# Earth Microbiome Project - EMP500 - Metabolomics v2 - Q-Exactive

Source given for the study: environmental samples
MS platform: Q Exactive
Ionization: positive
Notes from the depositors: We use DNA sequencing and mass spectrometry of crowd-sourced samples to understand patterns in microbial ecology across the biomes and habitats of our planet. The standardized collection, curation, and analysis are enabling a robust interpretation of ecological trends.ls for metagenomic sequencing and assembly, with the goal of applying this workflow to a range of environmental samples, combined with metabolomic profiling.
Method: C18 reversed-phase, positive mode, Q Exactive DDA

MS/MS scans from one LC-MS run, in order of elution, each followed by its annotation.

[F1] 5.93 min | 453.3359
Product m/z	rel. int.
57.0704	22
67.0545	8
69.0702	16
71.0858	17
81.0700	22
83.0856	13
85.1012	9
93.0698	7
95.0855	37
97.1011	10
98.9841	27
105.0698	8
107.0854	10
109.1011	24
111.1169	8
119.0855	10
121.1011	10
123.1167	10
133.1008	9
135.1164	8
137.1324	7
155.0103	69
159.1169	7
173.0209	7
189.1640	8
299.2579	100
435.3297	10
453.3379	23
Ion formula C30H45O3+; adduct and structure open.
Annotated peaks: 57.0704: C4H9+; 67.0545: C5H7+; 69.0702: C5H9+; 71.0858: C5H11+; 81.0700: C6H9+; 83.0856: C6H11+; 85.1012: C6H13+; 93.0698: C7H9+; 95.0855: C7H11+; 97.1011: C7H13+; 105.0698: C8H9+; 107.0854: C8H11+; 109.1011: C8H13+; 111.1169: C8H15+; 119.0855: C9H11+; 123.1167: C9H15+; 133.1008: C10H13+; 137.1324: C10H17+; 159.1169: C12H15+; 189.1640: C14H21+; 299.2579: C18H35O3+ (loss of C12H10); 453.3379: precursor
Chance of each structure for C30H46O4 [M+H-H2O]+: enoxolone, CC1(C(=O)O)CCC2(C)CCC3(C)C(=CC(=O)C4C5(C)CCC(O)C(C)(C)C5CCC43C)C2C1, p=11%; none of these, p=89%

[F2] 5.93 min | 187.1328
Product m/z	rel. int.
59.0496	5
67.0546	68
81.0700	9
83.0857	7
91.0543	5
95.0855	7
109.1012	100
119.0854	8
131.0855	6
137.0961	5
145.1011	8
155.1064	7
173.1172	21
Likely formula C10H18O3 ([M+H]+, ion C10H19O3+).
Annotated peaks: 59.0496: C3H7O+ (loss of C7H12O2); 67.0546: C5H7+ (loss of C5H12O3); 81.0700: C6H9+ (loss of C4H10O3); 83.0857: C6H11+ (loss of C4H8O3); 91.0543: C7H7+ (loss of C3H12O3); 95.0855: C7H11+ (loss of C3H8O3); 109.1012: C8H13+ (loss of C2H6O3); 119.0854: C9H11+ (loss of CH8O3); 137.0961: C9H13O+ (loss of CH6O2); 155.1064: C9H15O2+ (loss of CH4O); 173.1172: C9H17O3+ (loss of CH2)
Chance of each structure for C10H18O3 [M+H]+: Methyl 9-oxononanoate, COC(=O)CCCCCCCC=O, p=22%; none of these, p=78%

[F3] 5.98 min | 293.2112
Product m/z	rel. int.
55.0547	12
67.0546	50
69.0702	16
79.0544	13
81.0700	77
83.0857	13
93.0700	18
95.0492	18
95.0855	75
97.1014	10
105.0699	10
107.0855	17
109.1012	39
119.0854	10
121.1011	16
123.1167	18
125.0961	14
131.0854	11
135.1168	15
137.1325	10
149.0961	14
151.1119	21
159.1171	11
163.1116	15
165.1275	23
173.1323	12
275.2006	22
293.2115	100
Ion formula C18H29O3+; adduct and structure open.
Annotated peaks: 55.0547: C4H7+; 67.0546: C5H7+; 69.0702: C5H9+; 79.0544: C6H7+; 81.0700: C6H9+; 83.0857: C6H11+; 93.0700: C7H9+; 95.0492: C6H7O+ (loss of C12H22O2); 95.0855: C7H11+ (loss of C11H18O3); 97.1014: C7H13+ (loss of C11H16O3); 105.0699: C8H9+ (loss of C10H20O3); 107.0855: C8H11+ (loss of C10H18O3); 109.1012: C8H13+ (loss of C10H16O3); 119.0854: C9H11+ (loss of C9H18O3); 123.1167: C9H15+ (loss of C9H14O3); 125.0961: C8H13O+ (loss of C10H16O2); 131.0854: C10H11+ (loss of C8H18O3); 137.1325: C10H17+ (loss of C8H12O3); 149.0961: C10H13O+ (loss of C8H16O2); 151.1119: C10H15O+ (loss of C8H14O2); 159.1171: C12H15+ (loss of C6H14O3); 163.1116: C11H15O+ (loss of C7H14O2); 165.1275: C11H17O+ (loss of C7H12O2); 173.1323: C13H17+ (loss of C5H12O3); 275.2006: C18H27O2+ (loss of H2O); 293.2115: precursor

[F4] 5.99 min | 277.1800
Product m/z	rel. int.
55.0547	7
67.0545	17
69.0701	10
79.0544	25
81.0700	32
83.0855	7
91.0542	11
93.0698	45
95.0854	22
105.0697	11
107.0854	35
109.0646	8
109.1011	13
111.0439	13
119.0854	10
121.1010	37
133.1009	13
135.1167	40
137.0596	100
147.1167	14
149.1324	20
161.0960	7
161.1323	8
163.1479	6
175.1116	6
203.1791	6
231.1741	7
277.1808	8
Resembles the [M+H-H2O]+ spectrum of FA 18:4;O (m/z 275.2006); the precursor differs by +O -CH2. Ion formula C17H25O3+. The formula is firmer than the structure.
Annotated peaks: 55.0547: C4H7+; 67.0545: C5H7+; 69.0701: C5H9+; 79.0544: C6H7+ (loss of C11H18O3); 81.0700: C6H9+ (loss of C11H16O3); 83.0855: C6H11+ (loss of C11H14O3); 91.0542: C7H7+ (loss of C10H18O3); 93.0698: C7H9+ (loss of C10H16O3); 95.0854: C7H11+ (loss of C10H14O3); 105.0697: C8H9+ (loss of C9H16O3); 107.0854: C8H11+ (loss of C9H14O3); 109.0646: C7H9O+ (loss of C10H16O2); 109.1011: C8H13+ (loss of C9H12O3); 111.0439: C6H7O2+ (loss of C11H18O); 119.0854: C9H11+ (loss of C8H14O3); 133.1009: C10H13+ (loss of C7H12O3); 137.0596: C8H9O2+ (loss of C9H16O); 147.1167: C11H15+ (loss of C6H10O3); 161.0960: C11H13O+ (loss of C6H12O2); 161.1323: C12H17+ (loss of C5H8O3); 175.1116: C12H15O+ (loss of C5H10O2); 231.1741: C16H23O+ (loss of CH2O2); 277.1808: precursor

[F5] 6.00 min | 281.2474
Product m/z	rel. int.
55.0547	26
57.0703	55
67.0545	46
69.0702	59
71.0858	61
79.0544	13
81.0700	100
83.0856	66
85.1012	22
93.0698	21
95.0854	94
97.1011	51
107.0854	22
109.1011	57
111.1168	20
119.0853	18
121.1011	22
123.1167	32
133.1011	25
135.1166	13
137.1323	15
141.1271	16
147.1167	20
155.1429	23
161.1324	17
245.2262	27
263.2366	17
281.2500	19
Ion formula C18H33O2+; adduct and structure open.
Annotated peaks: 55.0547: C4H7+; 57.0703: C4H9+; 67.0545: C5H7+; 69.0702: C5H9+; 71.0858: C5H11+; 79.0544: C6H7+; 81.0700: C6H9+; 83.0856: C6H11+ (loss of C12H22O2); 85.1012: C6H13+ (loss of C12H20O2); 93.0698: C7H9+ (loss of C11H24O2); 95.0854: C7H11+ (loss of C11H22O2); 97.1011: C7H13+ (loss of C11H20O2); 107.0854: C8H11+ (loss of C10H22O2); 109.1011: C8H13+ (loss of C10H20O2); 111.1168: C8H15+ (loss of C10H18O2); 119.0853: C9H11+ (loss of C9H22O2); 123.1167: C9H15+ (loss of C9H18O2); 133.1011: C10H13+ (loss of C8H20O2); 137.1323: C10H17+ (loss of C8H16O2); 141.1271: C9H17O+ (loss of C9H16O); 147.1167: C11H15+ (loss of C7H18O2); 155.1429: C10H19O+ (loss of C8H14O); 245.2262: C18H29+ (loss of 2 H2O); 263.2366: C18H31O+ (loss of H2O); 281.2500: precursor

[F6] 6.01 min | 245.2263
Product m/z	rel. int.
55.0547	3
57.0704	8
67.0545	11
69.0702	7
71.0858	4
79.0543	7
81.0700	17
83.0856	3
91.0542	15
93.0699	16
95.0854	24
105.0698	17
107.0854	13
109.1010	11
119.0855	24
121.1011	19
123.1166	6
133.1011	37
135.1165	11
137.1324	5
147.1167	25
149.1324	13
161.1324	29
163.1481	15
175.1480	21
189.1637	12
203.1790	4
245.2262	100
Ion formula C18H29+; adduct and structure open.
Annotated peaks: 55.0547: C4H7+ (loss of C14H22); 57.0704: C4H9+ (loss of C14H20); 67.0545: C5H7+ (loss of C13H22); 69.0702: C5H9+ (loss of C13H20); 71.0858: C5H11+ (loss of C13H18); 79.0543: C6H7+ (loss of C12H22); 81.0700: C6H9+ (loss of C12H20); 83.0856: C6H11+ (loss of C12H18); 91.0542: C7H7+ (loss of C11H22); 93.0699: C7H9+ (loss of C11H20); 95.0854: C7H11+ (loss of C11H18); 105.0698: C8H9+ (loss of C10H20); 107.0854: C8H11+ (loss of C10H18); 109.1010: C8H13+ (loss of C10H16); 119.0855: C9H11+ (loss of C9H18); 123.1166: C9H15+ (loss of C9H14); 133.1011: C10H13+ (loss of C8H16); 137.1324: C10H17+ (loss of C8H12); 147.1167: C11H15+ (loss of C7H14); 149.1324: C11H17+ (loss of C7H12); 161.1324: C12H17+ (loss of C6H12); 163.1481: C12H19+ (loss of C6H10); 175.1480: C13H19+ (loss of C5H10); 189.1637: C14H21+ (loss of C4H8); 203.1790: C15H23+ (loss of C3H6); 245.2262: precursor

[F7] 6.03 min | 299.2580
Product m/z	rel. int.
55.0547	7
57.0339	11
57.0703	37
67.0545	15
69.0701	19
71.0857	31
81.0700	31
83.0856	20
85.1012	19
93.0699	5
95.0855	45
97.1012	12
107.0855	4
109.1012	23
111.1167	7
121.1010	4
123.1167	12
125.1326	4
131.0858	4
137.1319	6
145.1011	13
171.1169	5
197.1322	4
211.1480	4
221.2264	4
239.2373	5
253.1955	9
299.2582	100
Ion formula C18H35O3+; adduct and structure open.
Annotated peaks: 55.0547: C4H7+; 57.0339: C3H5O+; 57.0703: C4H9+; 67.0545: C5H7+; 69.0701: C5H9+; 71.0857: C5H11+; 81.0700: C6H9+; 83.0856: C6H11+; 85.1012: C6H13+; 93.0699: C7H9+; 95.0855: C7H11+; 97.1012: C7H13+; 107.0855: C8H11+ (loss of C10H24O3); 109.1012: C8H13+ (loss of C10H22O3); 111.1167: C8H15+ (loss of C10H20O3); 123.1167: C9H15+ (loss of C9H20O3); 125.1326: C9H17+ (loss of C9H18O3); 131.0858: C10H11+ (loss of C8H24O3); 137.1319: C10H17+ (loss of C8H18O3); 145.1011: C11H13+ (loss of C7H22O3); 221.2264: C16H29+ (loss of C2H6O3); 239.2373: C16H31O+ (loss of C2H4O2); 299.2582: precursor

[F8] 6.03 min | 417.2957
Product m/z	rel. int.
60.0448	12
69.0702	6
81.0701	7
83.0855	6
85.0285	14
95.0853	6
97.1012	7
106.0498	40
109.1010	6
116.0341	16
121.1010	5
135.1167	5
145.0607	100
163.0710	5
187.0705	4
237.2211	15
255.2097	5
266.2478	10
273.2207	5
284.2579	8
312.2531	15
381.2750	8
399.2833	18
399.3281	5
Likely formula C21H40N2O6 ([M+H]+, ion C21H41N2O6+).
Annotated peaks: 60.0448: C2H6NO+; 69.0702: C5H9+; 81.0701: C6H9+; 83.0855: C6H11+; 85.0285: C4H5O2+; 95.0853: C7H11+; 97.1012: C7H13+; 106.0498: C3H8NO3+; 109.1010: C8H13+; 116.0341: C4H6NO3+; 145.0607: C5H9N2O3+; 163.0710: C5H11N2O4+; 187.0705: C7H11N2O4+; 237.2211: C16H29O+ (loss of C5H12N2O5); 255.2097: C19H27+ (loss of C2H14N2O6); 266.2478: C17H32NO+ (loss of C4H9NO5); 273.2207: C19H29O+ (loss of C2H12N2O5); 284.2579: C17H34NO2+ (loss of C4H7NO4); 312.2531: C18H34NO3+ (loss of C3H7NO3); 381.2750: C21H37N2O4+ (loss of 2 H2O)
Chance of each structure for C21H40N2O6 [M+H]+: CCCCCCCCCCCCCC(O)CC(=O)NCC(=O)NC(CO)C(=O)O (in silico), p=15%; CC(C)CCCCCCCCCCC(O)CC(=O)NCC(=O)NC(CO)C(=O)O (in silico), p=6%; none of these, p=79%

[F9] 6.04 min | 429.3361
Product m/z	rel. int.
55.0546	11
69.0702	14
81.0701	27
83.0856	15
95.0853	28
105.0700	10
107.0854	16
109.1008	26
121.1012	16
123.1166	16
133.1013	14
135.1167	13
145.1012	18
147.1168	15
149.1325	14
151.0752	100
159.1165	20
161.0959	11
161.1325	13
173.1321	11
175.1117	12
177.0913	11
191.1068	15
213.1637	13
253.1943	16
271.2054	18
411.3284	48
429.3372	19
Ion formula C28H45O3+; adduct and structure open.
Annotated peaks: 55.0546: C4H7+; 69.0702: C5H9+; 81.0701: C6H9+; 83.0856: C6H11+; 95.0853: C7H11+; 105.0700: C8H9+; 107.0854: C8H11+; 109.1008: C8H13+; 123.1166: C9H15+; 133.1013: C10H13+; 145.1012: C11H13+; 147.1168: C11H15+; 149.1325: C11H17+; 151.0752: C9H11O2+; 159.1165: C12H15+; 161.0959: C11H13O+; 161.1325: C12H17+; 173.1321: C13H17+; 175.1117: C12H15O+; 177.0913: C11H13O2+; 191.1068: C12H15O2+; 213.1637: C16H21+; 253.1943: C19H25+ (loss of C9H20O3); 271.2054: C19H27O+ (loss of C9H18O2); 429.3372: precursor

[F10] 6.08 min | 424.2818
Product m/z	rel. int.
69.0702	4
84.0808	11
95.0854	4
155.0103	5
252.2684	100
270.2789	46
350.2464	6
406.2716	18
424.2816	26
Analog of LPE O-16:1; mass difference -14.0157, -CH2. Formula C20H42NO6P, [M+H]+. Most simply one CH2 fewer (demethylated form or lower homolog), position undetermined.
Annotated peaks: 69.0702: C5H9+; 84.0808: C5H10N+; 95.0854: C7H11+; 155.0103: C3H8O5P+; 252.2684: C17H34N+ (loss of C3H9O6P); 270.2789: C17H36NO+ (loss of C3H7O5P); 350.2464: C17H37NO4P+ (loss of C3H6O2); 406.2716: C20H41NO5P+ (loss of H2O); 424.2816: precursor

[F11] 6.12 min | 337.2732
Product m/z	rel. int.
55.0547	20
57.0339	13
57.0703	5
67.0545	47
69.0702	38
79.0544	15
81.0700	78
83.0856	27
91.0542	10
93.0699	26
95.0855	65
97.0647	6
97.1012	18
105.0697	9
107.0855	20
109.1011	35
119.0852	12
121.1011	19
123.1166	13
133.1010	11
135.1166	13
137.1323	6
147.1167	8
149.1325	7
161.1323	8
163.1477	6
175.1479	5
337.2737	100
Ion formula C21H37O3+; adduct and structure open.
Annotated peaks: 55.0547: C4H7+; 57.0339: C3H5O+; 57.0703: C4H9+; 67.0545: C5H7+; 69.0702: C5H9+; 79.0544: C6H7+; 81.0700: C6H9+; 83.0856: C6H11+; 91.0542: C7H7+; 93.0699: C7H9+; 95.0855: C7H11+; 97.0647: C6H9O+; 97.1012: C7H13+; 105.0697: C8H9+; 107.0855: C8H11+; 109.1011: C8H13+; 119.0852: C9H11+; 123.1166: C9H15+; 133.1010: C10H13+; 137.1323: C10H17+; 147.1167: C11H15+ (loss of C10H22O3); 149.1325: C11H17+ (loss of C10H20O3); 161.1323: C12H17+ (loss of C9H20O3); 163.1477: C12H19+ (loss of C9H18O3); 175.1479: C13H19+ (loss of C8H18O3); 337.2737: precursor

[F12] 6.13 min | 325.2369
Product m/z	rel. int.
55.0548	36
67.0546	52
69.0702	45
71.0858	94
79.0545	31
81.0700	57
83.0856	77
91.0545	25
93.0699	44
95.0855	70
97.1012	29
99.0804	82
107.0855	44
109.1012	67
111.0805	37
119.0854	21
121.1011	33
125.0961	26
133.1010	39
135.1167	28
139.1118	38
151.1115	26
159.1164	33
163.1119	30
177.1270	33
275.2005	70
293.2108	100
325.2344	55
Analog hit: FA 18:3;O | [M+H]+ | delta +30.0106 | +CH2O. Likely C19H32O4, observed as [M+H]+. Treat the relationship as a lead only.
Annotated peaks: 55.0548: C4H7+; 67.0546: C5H7+; 69.0702: C5H9+; 71.0858: C5H11+; 79.0545: C6H7+; 81.0700: C6H9+; 83.0856: C6H11+; 91.0545: C7H7+; 93.0699: C7H9+; 95.0855: C7H11+; 97.1012: C7H13+; 99.0804: C6H11O+; 107.0855: C8H11+; 109.1012: C8H13+; 111.0805: C7H11O+; 119.0854: C9H11+; 125.0961: C8H13O+; 133.1010: C10H13+ (loss of C9H20O4); 139.1118: C9H15O+ (loss of C10H18O3); 151.1115: C10H15O+ (loss of C9H18O3); 159.1164: C12H15+ (loss of C7H18O4); 163.1119: C11H15O+ (loss of C8H18O3); 177.1270: C12H17O+ (loss of C7H16O3); 325.2344: precursor

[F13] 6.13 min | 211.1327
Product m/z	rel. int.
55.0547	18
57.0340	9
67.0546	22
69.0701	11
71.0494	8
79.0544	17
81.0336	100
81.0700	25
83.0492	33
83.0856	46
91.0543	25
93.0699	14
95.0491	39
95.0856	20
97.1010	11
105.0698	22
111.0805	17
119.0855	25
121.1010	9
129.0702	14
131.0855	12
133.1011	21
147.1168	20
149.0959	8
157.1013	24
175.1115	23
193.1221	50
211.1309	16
Ion formula C12H19O3+; adduct and structure open.
Annotated peaks: 55.0547: C4H7+ (loss of C8H12O3); 57.0340: C3H5O+ (loss of C9H14O2); 67.0546: C5H7+ (loss of C7H12O3); 69.0701: C5H9+ (loss of C7H10O3); 71.0494: C4H7O+ (loss of C8H12O2); 79.0544: C6H7+ (loss of C6H12O3); 81.0336: C5H5O+ (loss of C7H14O2); 81.0700: C6H9+ (loss of C6H10O3); 83.0492: C5H7O+ (loss of C7H12O2); 83.0856: C6H11+ (loss of C6H8O3); 91.0543: C7H7+ (loss of C5H12O3); 93.0699: C7H9+ (loss of C5H10O3); 95.0491: C6H7O+ (loss of C6H12O2); 95.0856: C7H11+ (loss of C5H8O3); 97.1010: C7H13+ (loss of C5H6O3); 105.0698: C8H9+ (loss of C4H10O3); 111.0805: C7H11O+ (loss of C5H8O2); 119.0855: C9H11+ (loss of C3H8O3); 129.0702: C10H9+ (loss of C2H10O3); 131.0855: C10H11+ (loss of C2H8O3); 133.1011: C10H13+ (loss of C2H6O3); 147.1168: C11H15+ (loss of CH2O2 + H2O); 149.0959: C10H13O+ (loss of C2H6O2); 157.1013: C12H13+ (loss of 3 H2O); 175.1115: C12H15O+ (loss of 2 H2O); 193.1221: C12H17O2+ (loss of H2O); 211.1309: precursor

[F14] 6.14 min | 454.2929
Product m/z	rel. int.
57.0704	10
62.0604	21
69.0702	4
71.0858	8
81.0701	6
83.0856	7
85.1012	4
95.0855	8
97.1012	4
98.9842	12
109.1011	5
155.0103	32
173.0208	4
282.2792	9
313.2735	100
LPE 16:0, C21H44NO7P, [M+H]+; lysophosphatidylethanolamine by its class-specific fragments.
Annotated peaks: 57.0704: C4H9+; 62.0604: C2H8NO+; 69.0702: C5H9+; 71.0858: C5H11+; 81.0701: C6H9+; 83.0856: C6H11+; 85.1012: C6H13+; 95.0855: C7H11+; 97.1012: C7H13+; 98.9842: H4O4P+; 109.1011: C8H13+; 155.0103: C3H8O5P+; 173.0208: C3H10O6P+; 282.2792: C18H36NO+ (loss of C3H9O6P); 313.2735: C19H37O3+ (loss of C2H8NO4P)

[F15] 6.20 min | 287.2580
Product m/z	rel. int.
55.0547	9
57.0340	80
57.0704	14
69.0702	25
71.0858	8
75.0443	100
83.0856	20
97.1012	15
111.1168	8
Likely formula C17H34O3 ([M+H]+, ion C17H35O3+).
Annotated peaks: 55.0547: C4H7+; 57.0340: C3H5O+; 57.0704: C4H9+; 69.0702: C5H9+; 71.0858: C5H11+; 75.0443: C3H7O2+; 83.0856: C6H11+; 97.1012: C7H13+ (loss of C10H22O3); 111.1168: C8H15+ (loss of C9H20O3)

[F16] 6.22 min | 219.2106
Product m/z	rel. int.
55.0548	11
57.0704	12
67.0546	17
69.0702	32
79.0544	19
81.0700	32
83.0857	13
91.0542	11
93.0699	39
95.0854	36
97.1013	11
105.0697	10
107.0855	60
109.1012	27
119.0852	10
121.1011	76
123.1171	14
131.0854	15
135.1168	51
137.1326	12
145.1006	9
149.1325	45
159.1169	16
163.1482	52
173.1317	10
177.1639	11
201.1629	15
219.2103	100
Ion formula C16H27+; adduct and structure open.
Annotated peaks: 55.0548: C4H7+ (loss of C12H20); 57.0704: C4H9+ (loss of C12H18); 67.0546: C5H7+ (loss of C11H20); 69.0702: C5H9+ (loss of C11H18); 79.0544: C6H7+ (loss of C10H20); 81.0700: C6H9+ (loss of C10H18); 83.0857: C6H11+ (loss of C10H16); 91.0542: C7H7+ (loss of C9H20); 93.0699: C7H9+ (loss of C9H18); 95.0854: C7H11+ (loss of C9H16); 97.1013: C7H13+ (loss of C9H14); 105.0697: C8H9+ (loss of C8H18); 107.0855: C8H11+ (loss of C8H16); 109.1012: C8H13+ (loss of C8H14); 119.0852: C9H11+ (loss of C7H16); 123.1171: C9H15+ (loss of C7H12); 137.1326: C10H17+ (loss of C6H10); 149.1325: C11H17+ (loss of C5H10); 163.1482: C12H19+ (loss of C4H8); 177.1639: C13H21+ (loss of C3H6); 219.2103: precursor

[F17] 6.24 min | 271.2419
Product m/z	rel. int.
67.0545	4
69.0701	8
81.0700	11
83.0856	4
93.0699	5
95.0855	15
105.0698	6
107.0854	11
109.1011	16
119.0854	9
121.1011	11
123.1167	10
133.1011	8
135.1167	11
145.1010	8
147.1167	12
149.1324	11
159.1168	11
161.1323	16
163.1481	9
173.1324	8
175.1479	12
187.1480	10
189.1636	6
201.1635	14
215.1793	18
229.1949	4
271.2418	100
Ion formula C20H31+; adduct and structure open.
Annotated peaks: 67.0545: C5H7+; 69.0701: C5H9+; 81.0700: C6H9+ (loss of C14H22); 83.0856: C6H11+ (loss of C14H20); 93.0699: C7H9+ (loss of C13H22); 95.0855: C7H11+ (loss of C13H20); 105.0698: C8H9+ (loss of C12H22); 107.0854: C8H11+ (loss of C12H20); 109.1011: C8H13+ (loss of C12H18); 119.0854: C9H11+ (loss of C11H20); 123.1167: C9H15+ (loss of C11H16); 133.1011: C10H13+ (loss of C10H18); 145.1010: C11H13+ (loss of C9H18); 147.1167: C11H15+ (loss of C9H16); 149.1324: C11H17+ (loss of C9H14); 159.1168: C12H15+ (loss of C8H16); 161.1323: C12H17+ (loss of C8H14); 163.1481: C12H19+ (loss of C8H12); 173.1324: C13H17+ (loss of C7H14); 175.1479: C13H19+ (loss of C7H12); 187.1480: C14H19+ (loss of C6H12); 189.1636: C14H21+ (loss of C6H10); 201.1635: C15H21+ (loss of C5H10); 215.1793: C16H23+ (loss of C4H8); 229.1949: C17H25+ (loss of C3H6); 271.2418: precursor

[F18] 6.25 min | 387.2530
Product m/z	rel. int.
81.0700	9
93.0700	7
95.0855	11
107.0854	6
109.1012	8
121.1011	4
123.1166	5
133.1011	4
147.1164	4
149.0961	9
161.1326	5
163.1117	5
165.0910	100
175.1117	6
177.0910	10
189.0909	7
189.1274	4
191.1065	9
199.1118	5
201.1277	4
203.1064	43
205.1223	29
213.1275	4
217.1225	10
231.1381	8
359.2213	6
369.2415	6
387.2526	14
Ion formula C24H35O4+; adduct and structure open. Class: Prenol lipids.
Annotated peaks: 81.0700: C6H9+; 93.0700: C7H9+; 95.0855: C7H11+; 107.0854: C8H11+; 109.1012: C8H13+; 123.1166: C9H15+; 133.1011: C10H13+; 147.1164: C11H15+; 149.0961: C10H13O+; 161.1326: C12H17+; 163.1117: C11H15O+; 165.0910: C10H13O2+; 175.1117: C12H15O+; 177.0910: C11H13O2+; 189.0909: C12H13O2+ (loss of C12H22O2); 189.1274: C13H17O+ (loss of C11H18O3); 191.1065: C12H15O2+ (loss of C12H20O2); 199.1118: C14H15O+ (loss of C10H20O3); 201.1277: C14H17O+ (loss of C10H18O3); 203.1064: C13H15O2+ (loss of C11H20O2); 205.1223: C13H17O2+ (loss of C11H18O2); 213.1275: C15H17O+ (loss of C9H18O3); 217.1225: C14H17O2+ (loss of C10H18O2); 231.1381: C15H19O2+ (loss of C9H16O2); 359.2213: C22H31O4+ (loss of C2H4); 369.2415: C24H33O3+ (loss of H2O); 387.2526: precursor

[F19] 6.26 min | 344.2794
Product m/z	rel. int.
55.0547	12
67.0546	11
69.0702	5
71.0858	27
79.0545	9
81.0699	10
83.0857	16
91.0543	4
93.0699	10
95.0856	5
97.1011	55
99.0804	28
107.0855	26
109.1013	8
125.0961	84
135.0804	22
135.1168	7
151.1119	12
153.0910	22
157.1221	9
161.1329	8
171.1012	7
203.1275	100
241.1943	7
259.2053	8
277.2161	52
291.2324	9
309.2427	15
Ion formula C19H38NO4+; adduct and structure open.
Annotated peaks: 55.0547: C4H7+; 67.0546: C5H7+; 69.0702: C5H9+; 71.0858: C5H11+; 79.0545: C6H7+; 81.0699: C6H9+; 83.0857: C6H11+; 91.0543: C7H7+; 93.0699: C7H9+; 95.0856: C7H11+; 97.1011: C7H13+; 99.0804: C6H11O+; 107.0855: C8H11+; 109.1013: C8H13+; 125.0961: C8H13O+; 135.0804: C9H11O+; 151.1119: C10H15O+ (loss of C9H23NO3); 153.0910: C9H13O2+ (loss of C10H25NO2); 157.1221: C9H17O2+ (loss of C10H21NO2); 161.1329: C12H17+ (loss of C7H21NO4); 171.1012: C9H15O3+ (loss of C10H23NO); 203.1275: C10H19O4+ (loss of C9H19N); 241.1943: C18H25+ (loss of CH13NO4); 259.2053: C18H27O+ (loss of CH11NO3); 277.2161: C18H29O2+ (loss of CH9NO2); 291.2324: C19H31O2+ (loss of 2 H2O + NH3); 309.2427: C19H33O3+ (loss of H2O + NH3)

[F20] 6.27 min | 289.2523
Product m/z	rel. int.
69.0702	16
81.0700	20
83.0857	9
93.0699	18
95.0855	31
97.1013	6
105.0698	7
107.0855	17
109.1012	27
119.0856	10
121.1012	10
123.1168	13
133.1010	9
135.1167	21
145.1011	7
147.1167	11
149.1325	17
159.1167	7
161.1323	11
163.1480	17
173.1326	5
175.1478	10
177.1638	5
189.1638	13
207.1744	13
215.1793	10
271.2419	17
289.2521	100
Ion formula C20H33O+; adduct and structure open.
Annotated peaks: 69.0702: C5H9+; 81.0700: C6H9+; 83.0857: C6H11+; 93.0699: C7H9+ (loss of C13H24O); 95.0855: C7H11+ (loss of C13H22O); 97.1013: C7H13+ (loss of C13H20O); 105.0698: C8H9+ (loss of C12H24O); 107.0855: C8H11+ (loss of C12H22O); 109.1012: C8H13+ (loss of C12H20O); 119.0856: C9H11+ (loss of C11H22O); 123.1168: C9H15+ (loss of C11H18O); 133.1010: C10H13+ (loss of C10H20O); 145.1011: C11H13+ (loss of C9H20O); 147.1167: C11H15+ (loss of C9H18O); 149.1325: C11H17+ (loss of C9H16O); 159.1167: C12H15+ (loss of C8H18O); 161.1323: C12H17+ (loss of C8H16O); 163.1480: C12H19+ (loss of C8H14O); 173.1326: C13H17+ (loss of C7H16O); 175.1478: C13H19+ (loss of C7H14O); 177.1638: C13H21+ (loss of C7H12O); 189.1638: C14H21+ (loss of C6H12O); 207.1744: C14H23O+ (loss of C6H10); 215.1793: C16H23+ (loss of C4H10O); 271.2419: C20H31+ (loss of H2O); 289.2521: precursor

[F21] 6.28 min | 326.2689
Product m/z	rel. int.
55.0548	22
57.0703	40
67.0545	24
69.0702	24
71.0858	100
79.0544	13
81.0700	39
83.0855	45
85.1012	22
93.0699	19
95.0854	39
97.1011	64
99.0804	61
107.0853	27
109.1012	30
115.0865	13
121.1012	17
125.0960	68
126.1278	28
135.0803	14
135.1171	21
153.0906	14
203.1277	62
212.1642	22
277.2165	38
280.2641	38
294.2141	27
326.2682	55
Ion formula C19H36NO3+; adduct and structure open. Class: Fatty Acyls.
Annotated peaks: 55.0548: C4H7+; 57.0703: C4H9+; 67.0545: C5H7+; 69.0702: C5H9+; 71.0858: C5H11+; 79.0544: C6H7+; 81.0700: C6H9+; 83.0855: C6H11+; 85.1012: C6H13+; 93.0699: C7H9+; 95.0854: C7H11+; 97.1011: C7H13+; 99.0804: C6H11O+; 107.0853: C8H11+; 109.1012: C8H13+; 125.0960: C8H13O+; 135.0803: C9H11O+ (loss of C10H25NO2); 153.0906: C9H13O2+ (loss of C10H23NO); 212.1642: C12H22NO2+ (loss of C7H14O); 277.2165: C18H29O2+ (loss of CH7NO); 280.2641: C18H34NO+ (loss of CH2O2); 326.2682: precursor

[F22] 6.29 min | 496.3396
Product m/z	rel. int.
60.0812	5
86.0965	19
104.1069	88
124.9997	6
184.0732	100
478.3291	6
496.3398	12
[M+H]+ of LPC 16:0, C24H50NO7P (rule-based lipid annotation).
Annotated peaks: 60.0812: C3H10N+; 86.0965: C5H12N+; 104.1069: C5H14NO+; 124.9997: C2H6O4P+; 184.0732: C5H15NO4P+; 478.3291: C24H49NO6P+ (loss of H2O); 496.3398: precursor
